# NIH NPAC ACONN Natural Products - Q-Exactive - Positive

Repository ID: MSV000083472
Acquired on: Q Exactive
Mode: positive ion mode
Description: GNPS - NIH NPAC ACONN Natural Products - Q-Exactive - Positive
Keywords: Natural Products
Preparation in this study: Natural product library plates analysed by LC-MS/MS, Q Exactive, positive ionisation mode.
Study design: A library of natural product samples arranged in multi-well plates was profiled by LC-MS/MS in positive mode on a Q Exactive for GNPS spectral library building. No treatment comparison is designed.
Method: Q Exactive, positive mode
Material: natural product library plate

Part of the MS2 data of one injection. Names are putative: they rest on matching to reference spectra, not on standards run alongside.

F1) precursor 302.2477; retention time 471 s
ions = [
    (91.0542, 200, "C7H7+"),
    (105.0698, 22, "C8H9+"),
    (133.0644, 12, "C9H9O+"),
    (170.1902, 25, "C11H24N+"),
    (284.2370, 135, "C20H30N+"),
    (302.2475, 999, "C20H32NO+ precursor")
]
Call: Composition C20H32NO+; not identified further. Estimated probability 0.97.

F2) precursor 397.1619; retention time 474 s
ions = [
    (109.0623, 16, "C5H10NaO+"),
    (167.0676, 12, "C7H12NaO3+"),
    (177.1246, 16, "C10H18NaO+"),
    (185.0208, 206, "C9H6NaO3+"),
    (235.1302, 81, "C12H20NaO3+"),
    (236.1368, 9),
    (268.1270, 13),
    (337.1411, 187, "C19H22NaO4+"),
    (397.1618, 999, "C21H26NaO6+ precursor")
]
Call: Ion C21H26NaO6+, likely [M+Na]+ of C21H26O6; structure open. Class: Coumarins and derivatives. Estimated probability 0.99.
Candidates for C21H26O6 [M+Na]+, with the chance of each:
  CC(=O)OC(C)(C)C(O)CCC(C)=CCOc1ccc2ccc(=O)oc2c1 (in silico) 0.10
  CC(=O)OC(CCC(C)=CCOc1ccc2ccc(=O)oc2c1)C(C)(C)O (in silico) 0.09
  not listed 0.81

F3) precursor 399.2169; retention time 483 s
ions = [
    (81.0700, 85, "C6H9+"),
    (93.0698, 73, "C7H9+"),
    (95.0856, 148, "C7H11+"),
    (99.0804, 110, "C6H11O+"),
    (105.0698, 100, "C8H9+"),
    (107.0855, 162, "C8H11+"),
    (109.1013, 126, "C8H13+"),
    (113.0962, 42, "C7H13O+"),
    (119.0854, 149, "C9H11+"),
    (121.1011, 108, "C9H13+"),
    (123.1163, 46, "C9H15+"),
    (133.1008, 151, "C10H13+"),
    (135.1169, 102, "C10H15+"),
    (145.1012, 116, "C11H13+"),
    (147.1165, 96, "C11H15+"),
    (149.1322, 94, "C11H17+"),
    (159.1169, 159, "C12H15+"),
    (161.1325, 297, "C12H17+"),
    (163.0389, 999, "C9H7O3+"),
    (173.1326, 52, "C13H17+"),
    (175.1480, 98, "C13H19+"),
    (177.1631, 117, "C13H21+"),
    (191.1788, 47, "C14H23+"),
    (201.1634, 295, "C15H21+"),
    (219.1740, 210, "C15H23O+"),
    (381.2054, 58, "C24H29O4+"),
    (399.2156, 90, "C24H31O5+ precursor")
]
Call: Ion C24H31O5+, likely [M+H]+ of C24H30O5; structure open. Class: Coumarins and derivatives. Estimated probability 0.92.
Candidates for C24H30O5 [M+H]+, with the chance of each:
  Gumosin, CC1(O)C=CC2C(C)(C)C(O)CCC2(C)C1COc1ccc2ccc(=O)oc2c1 0.05
  C=C(C)C(CCC(C)=CCCC(C)=CCOc1ccc2ccc(=O)oc2c1)OO 0.04
  CC(=CCCC(C)=CCOc1ccc2ccc(=O)oc2c1)CC=CC(C)(C)OO 0.04
  not listed 0.87

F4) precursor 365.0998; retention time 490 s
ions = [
    (74.9008, 66),
    (95.0852, 66, "C7H11+"),
    (170.8977, 74),
    (332.8444, 67),
    (335.0533, 156, "C17H12NaO6+"),
    (350.0758, 248, "C18H15NaO6+•"),
    (355.6547, 65),
    (365.0997, 999, "C19H18NaO6+ precursor")
]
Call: Ion C19H18NaO6+, likely [M+Na]+ of C19H18O6; structure open. Class: Flavonoids. Estimated probability 0.97.
Candidates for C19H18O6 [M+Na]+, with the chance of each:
  zapotin, COc1cccc(OC)c1-c1cc(=O)c2c(OC)c(OC)ccc2o1 0.30
  Scutellarein tetramethyl ether, COc1ccc(-c2cc(=O)c3c(OC)c(OC)c(OC)cc3o2)cc1 0.05
  6-Demethoxytangeretin, COc1ccc(-c2cc(=O)c3c(OC)cc(OC)c(OC)c3o2)cc1 0.04
  not listed 0.61

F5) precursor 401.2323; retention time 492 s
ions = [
    (69.0703, 43, "C5H9+"),
    (81.0703, 115, "C6H9+"),
    (95.0855, 111, "C7H11+"),
    (105.0699, 97, "C8H9+"),
    (107.0855, 127, "C8H11+"),
    (109.1010, 180, "C8H13+"),
    (117.9963, 45),
    (119.0854, 84, "C9H11+"),
    (121.1012, 114, "C9H13+"),
    (133.1011, 135, "C10H13+"),
    (135.1167, 119, "C10H15+"),
    (147.1166, 204, "C11H15+"),
    (161.1322, 155, "C12H17+"),
    (163.0391, 999, "C9H7O3+"),
    (163.1485, 98, "C12H19+"),
    (175.1483, 63, "C13H19+"),
    (203.1796, 473, "C15H23+"),
    (303.0047, 55),
    (401.2311, 85, "C24H33O5+ precursor")
]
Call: [M+H]+ of 7-[(2,6-dihydroxy-2,5,5,8a-tetramethyl-3,4,4a,6,7,8-hexahydro-1H-naphthalen-1-yl)methoxy]chromen-2-one (C24H32O5); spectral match. CC1(O)CCC2C(C)(C)C(O)CCC2(C)C1COc1ccc2ccc(=O)oc2c1. (Coumarins and derivatives)

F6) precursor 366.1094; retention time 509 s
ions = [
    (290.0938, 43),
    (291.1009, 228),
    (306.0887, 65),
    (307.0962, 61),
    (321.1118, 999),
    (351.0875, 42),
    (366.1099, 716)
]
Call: Unknown.

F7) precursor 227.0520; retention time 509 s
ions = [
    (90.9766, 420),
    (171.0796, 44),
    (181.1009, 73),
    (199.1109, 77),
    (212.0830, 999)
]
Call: Not annotated.

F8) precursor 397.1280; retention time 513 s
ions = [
    (291.1011, 121, "C19H15O3+"),
    (300.0996, 41),
    (305.0804, 53, "C19H13O4+"),
    (307.0959, 40, "C19H15O4+"),
    (320.1040, 338, "C20H16O4+•"),
    (321.1117, 479, "C20H17O4+"),
    (351.1226, 263, "C21H19O5+"),
    (366.1095, 999, "C21H18O6+•"),
    (382.1042, 60),
    (397.1277, 89, "C22H21O7+ precursor")
]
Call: Composition C22H21O7+; not identified further. Class: Lignan lactones. Estimated probability 0.99.

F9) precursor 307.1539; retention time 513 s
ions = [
    (175.0388, 221, "C10H7O3+"),
    (187.0394, 74),
    (193.0490, 44, "C10H9O4+"),
    (201.0538, 33),
    (205.0478, 41),
    (271.1322, 139, "C17H19O3+"),
    (289.1434, 648, "C17H21O4+"),
    (307.1537, 999, "C17H23O5+ precursor")
]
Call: Ion C17H23O5+, likely [M+H]+ of C17H22O5; structure open. Estimated probability 0.94.

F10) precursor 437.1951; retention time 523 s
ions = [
    (184.0129, 203, "C9H5NaO3+•"),
    (185.0208, 257, "C9H6NaO3+"),
    (191.1036, 100, "C10H16NaO2+"),
    (324.7894, 68),
    (348.4181, 63),
    (405.1671, 999, "C23H26NaO5+"),
    (437.1920, 117, "C24H30NaO6+ precursor")
]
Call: Ion C24H30NaO6+, likely [M+Na]+ of C24H30O6; structure open. Estimated probability 0.94.

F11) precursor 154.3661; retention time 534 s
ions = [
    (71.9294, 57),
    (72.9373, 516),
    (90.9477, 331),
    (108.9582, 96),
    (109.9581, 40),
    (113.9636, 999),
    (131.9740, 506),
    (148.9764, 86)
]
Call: No confident match or formula.

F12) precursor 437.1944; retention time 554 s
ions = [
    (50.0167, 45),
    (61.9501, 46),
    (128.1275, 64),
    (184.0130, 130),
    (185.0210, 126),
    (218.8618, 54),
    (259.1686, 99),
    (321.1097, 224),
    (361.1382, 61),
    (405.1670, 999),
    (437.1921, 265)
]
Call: Unassigned.

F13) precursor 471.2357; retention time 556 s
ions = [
    (98.0157, 40),
    (195.1175, 71, "C15H15+"),
    (198.7718, 45),
    (236.9146, 44),
    (251.1792, 689, "C19H23+"),
    (311.2010, 73, "C21H27O2+"),
    (318.7997, 53),
    (351.1930, 311, "C21H28NaO3+"),
    (411.2144, 999, "C23H32NaO5+"),
    (468.6581, 43),
    (471.2359, 95, "C25H36NaO7+ precursor")
]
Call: Ion C25H36NaO7+, likely [M+Na]+ of C25H36O7; structure open. Estimated probability 0.97.

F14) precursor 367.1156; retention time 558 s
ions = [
    (153.0182, 67, "C7H5O4+"),
    (279.0651, 56, "C17H11O4+"),
    (297.0759, 120, "C17H13O5+"),
    (313.1064, 51, "C18H17O5+"),
    (319.0539, 42),
    (320.0665, 173),
    (327.1230, 999, "C19H19O5+"),
    (335.0551, 40),
    (335.0883, 214, "C18H16NaO5+"),
    (349.1048, 94, "C19H18NaO5+"),
    (367.1161, 323, "C19H20NaO6+ precursor")
]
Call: Ion C19H20NaO6+, likely [M+Na]+ of C19H20O6; structure open. Estimated probability 0.93.

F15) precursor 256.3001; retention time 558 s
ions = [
    (57.0703, 102, "C4H9+"),
    (71.0858, 148, "C5H11+"),
    (73.0150, 12),
    (84.9596, 31),
    (92.1302, 12),
    (126.9034, 11),
    (144.1747, 153, "C9H22N+"),
    (158.9274, 20),
    (176.9383, 19),
    (204.9332, 19),
    (208.8237, 14),
    (232.9283, 58),
    (256.2997, 999, "C17H38N+ precursor")
]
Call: Composition C17H38N+; not identified further. Class: Organonitrogen compounds. Estimated probability 1.00.

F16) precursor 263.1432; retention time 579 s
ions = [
    (91.0542, 167, "C7H7+"),
    (103.0541, 72, "C8H7+"),
    (117.0698, 999, "C9H9+"),
    (129.0698, 50, "C10H9+"),
    (131.0490, 616, "C9H7O+"),
    (141.0697, 42, "C11H9+"),
    (157.1011, 42, "C12H13+"),
    (167.0854, 71, "C13H11+"),
    (245.1324, 66, "C19H17+"),
    (263.1429, 161, "C19H19O+ precursor")
]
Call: Composition C19H19O+; not identified further. Estimated probability 1.00.
Candidates, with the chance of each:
  O=C(C=Cc1ccccc1)CCC=Cc1ccccc1 as [M+H]+ (in silico) 0.15
  5-hydroxy-1,7-diphenylhept-1-en-3-one, O=C(C=Cc1ccccc1)CC(O)CCc1ccccc1 as [M+H-H2O]+ 0.07
  not listed 0.78

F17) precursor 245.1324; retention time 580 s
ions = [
    (91.0541, 218, "C7H7+"),
    (115.0541, 51, "C9H7+"),
    (117.0698, 146, "C9H9+"),
    (129.0699, 92, "C10H9+"),
    (141.0697, 375, "C11H9+"),
    (167.0854, 355, "C13H11+"),
    (180.9842, 19),
    (191.0846, 20, "C15H11+"),
    (204.0932, 37),
    (215.0855, 46, "C17H11+"),
    (216.0934, 51, "C17H12+•"),
    (217.1011, 451, "C17H13+"),
    (230.1092, 30),
    (243.1164, 20),
    (245.1323, 999, "C19H17+ precursor")
]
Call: Composition C19H17+; not identified further. Estimated probability 1.00.

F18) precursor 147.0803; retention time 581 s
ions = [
    (124.0148, 199),
    (128.0619, 83),
    (129.0698, 999, "C10H9+"),
    (147.0803, 744, "C10H11O+ precursor")
]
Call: Composition C10H11O+; not identified further. Estimated probability 1.00.
Candidates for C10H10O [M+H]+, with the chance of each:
  2-Tetralone, O=C1CCc2ccccc2C1 0.15
  not listed 0.85
